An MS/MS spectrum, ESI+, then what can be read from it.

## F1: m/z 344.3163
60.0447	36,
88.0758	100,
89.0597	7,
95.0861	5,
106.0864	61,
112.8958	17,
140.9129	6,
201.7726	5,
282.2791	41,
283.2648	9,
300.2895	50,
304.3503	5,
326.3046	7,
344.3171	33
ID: C20H42NO3+; most likely C20H41NO3 as [M+H]+. No structure assigned. Class: Fatty Acyls. Retention time: 6.9 min.
Candidates for C20H41NO3 [M+H]+, with the chance of each: N,N-bis(2-hydroxyethyl)hexadecanamide, CCCCCCCCCCCCCCCC(=O)N(CCO)CCO: 0.29; CCCCCCCCCCCCCCCC(=O)N(C(C)O)C(C)O (in silico): 0.04; other: 0.67
Assigned peaks: 344.3171 precursor; 326.3046 C20H40NO2+ (loss of H2O); 300.2895 C18H38NO2+ (loss of C2H4O); 283.2648 C18H35O2+ (loss of C2H7NO); 282.2791 C18H36NO+ (loss of C2H6O2); 106.0864 C4H12NO2+; 95.0861 C7H11+; 88.0758 C4H10NO+; 60.0447 C2H6NO+

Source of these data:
Organism: Komagataella phaffii
Instrument: Q Exactive HF
Preparation in this study: Yeast lipid extract; 2D LC with HILIC (BEH Amide) void volume passed to RP (HSS T3) column; Q Exactive HF, data-dependent MS/MS, positive mode.
Method: 2D HILIC-RP LC-MS/MS, positive mode, Q Exactive HF, data-dependent
Material: yeast cells lipid extract
Study: Komagataella phaffii lipids 2D RP HILIC
MassIVE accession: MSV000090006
